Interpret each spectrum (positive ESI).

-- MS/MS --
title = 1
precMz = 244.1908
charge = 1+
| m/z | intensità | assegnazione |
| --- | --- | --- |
| 81.0701 | 7 | C6H9+ |
| 83.0857 | 8 | C6H11+ |
| 93.0699 | 7 | C7H9+ |
| 107.0856 | 6 | C8H11+ |
| 149.1326 | 29 | C11H17+ |
| 159.1169 | 6 | C12H15+ |
| 166.1591 | 21 | C11H20N+ |
| 167.1431 | 14 | C11H19O+ |
| 194.1540 | 11 | C12H20NO+ |
| 212.1645 | 100 | C12H22NO2+ |
Interpretation: Ion formula C13H26NO3+; adduct and structure open. Likely class: Fatty Acyls. (p = 1.00). Observed at 502 s.

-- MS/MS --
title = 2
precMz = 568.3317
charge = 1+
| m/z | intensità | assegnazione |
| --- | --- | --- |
| 81.0701 | 6 | C6H9+ |
| 87.0442 | 5 | C4H7O2+ |
| 89.0598 | 25 | C4H9O2+ |
| 99.0442 | 100 | C5H7O2+ |
| 99.0805 | 6 | C6H11O+ |
| 133.0860 | 30 | C6H13O3+ |
| 143.0704 | 4 | C7H11O3+ |
| 231.1586 | 3 |  |
| 303.1805 | 11 | C15H27O6+ |
| 401.2174 | 8 |  |
Interpretation: C26H50NO12+; most likely C26H46O12 as [M+NH4]+. No structure assigned. Likely class: Carboxylic acids and derivatives. (p = 0.98). Observed at 502 s.

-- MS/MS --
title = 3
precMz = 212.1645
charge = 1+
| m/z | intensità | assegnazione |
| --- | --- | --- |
| 81.0701 | 24 | C6H9+ |
| 83.0857 | 27 | C6H11+ |
| 93.0698 | 26 | C7H9+ |
| 107.0856 | 22 | C8H11+ |
| 121.1013 | 17 | C9H13+ |
| 149.1326 | 59 | C11H17+ |
| 166.1591 | 91 | C11H20N+ |
| 167.1428 | 19 | C11H19O+ |
| 194.1535 | 22 | C12H20NO+ |
| 212.1645 | 100 | precursor |
Interpretation: Ion formula C12H22NO2+; adduct and structure open. (p = 1.00). Observed at 503 s.

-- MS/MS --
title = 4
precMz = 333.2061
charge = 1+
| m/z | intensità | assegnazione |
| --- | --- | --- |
| 107.0856 | 39 | C8H11+ |
| 133.1014 | 39 | C10H13+ |
| 145.1013 | 40 | C11H13+ |
| 151.0755 | 43 | C9H11O2+ |
| 159.1169 | 39 | C12H15+ |
| 171.1167 | 46 | C13H15+ |
| 297.1849 | 51 | C20H25O2+ |
| 315.1594 | 54 |  |
| 315.1959 | 85 | C20H27O3+ |
| 333.2066 | 100 | precursor |
Interpretation: Ion formula C20H29O4+; adduct and structure open. (p = 1.00). Observed at 504 s.

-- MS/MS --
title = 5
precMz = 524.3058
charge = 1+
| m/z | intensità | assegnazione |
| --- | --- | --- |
| 81.0701 | 7 | C6H9+ |
| 87.0442 | 4 | C4H7O2+ |
| 89.0598 | 23 | C4H9O2+ |
| 99.0441 | 100 | C5H7O2+ |
| 99.0804 | 6 | C6H11O+ |
| 107.0857 | 3 |  |
| 133.0860 | 20 | C6H13O3+ |
| 303.1806 | 6 | C15H27O6+ |
| 313.1656 | 4 |  |
| 357.1922 | 6 |  |
Interpretation: C24H46NO11+; most likely C24H42O11 as [M+NH4]+. No structure assigned. Likely class: Organooxygen compounds. (p = 0.95). Observed at 505 s.

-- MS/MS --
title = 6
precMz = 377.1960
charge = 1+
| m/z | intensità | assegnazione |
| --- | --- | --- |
| 81.0700 | 35 | C6H9+ |
| 95.0855 | 38 | C7H11+ |
| 105.0699 | 36 | C8H9+ |
| 107.0856 | 45 | C8H11+ |
| 119.0856 | 44 | C9H11+ |
| 133.1013 | 42 | C10H13+ |
| 145.1015 | 36 | C11H13+ |
| 299.1646 | 43 | C19H23O3+ |
| 359.1852 | 61 | C21H27O5+ |
| 377.1953 | 100 | precursor |
Interpretation: Ion formula C21H29O6+; adduct and structure open. Likely class: Prenol lipids. (p = 1.00). Observed at 506 s.

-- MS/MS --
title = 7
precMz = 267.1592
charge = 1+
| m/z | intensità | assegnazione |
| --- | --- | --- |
| 95.0492 | 23 | C6H7O+ |
| 103.0390 | 33 | C4H7O3+ |
| 107.0855 | 29 | C8H11+ |
| 119.0856 | 23 | C9H11+ |
| 133.1012 | 25 | C10H13+ |
| 147.1170 | 26 | C11H15+ |
| 165.1275 | 100 | C11H17O+ |
| 193.0859 | 29 | C11H13O3+ |
| 249.1487 | 80 | C15H21O3+ |
| 267.1594 | 75 | precursor |
Interpretation: Ion formula C15H23O4+; adduct and structure open. (p = 1.00). Observed at 507 s.

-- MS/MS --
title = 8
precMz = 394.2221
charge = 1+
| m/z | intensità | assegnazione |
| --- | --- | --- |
| 156.0326 | 50 |  |
| 299.1643 | 29 | C19H23O3+ |
| 313.1803 | 41 | C20H25O3+ |
| 327.1599 | 24 | C20H23O4+ |
| 331.1907 | 51 | C20H27O4+ |
| 341.1749 | 35 | C21H25O4+ |
| 345.1706 | 32 | C20H25O5+ |
| 359.1857 | 100 | C21H27O5+ |
| 377.1582 | 25 |  |
| 377.1962 | 78 | C21H29O6+ |
Interpretation: C21H32NO6+; most likely C21H28O6 as [M+NH4]+. No structure assigned. (p = 0.95). Observed at 507 s.

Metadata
Source given for the study: environmental samples
MS platform: Q Exactive
Study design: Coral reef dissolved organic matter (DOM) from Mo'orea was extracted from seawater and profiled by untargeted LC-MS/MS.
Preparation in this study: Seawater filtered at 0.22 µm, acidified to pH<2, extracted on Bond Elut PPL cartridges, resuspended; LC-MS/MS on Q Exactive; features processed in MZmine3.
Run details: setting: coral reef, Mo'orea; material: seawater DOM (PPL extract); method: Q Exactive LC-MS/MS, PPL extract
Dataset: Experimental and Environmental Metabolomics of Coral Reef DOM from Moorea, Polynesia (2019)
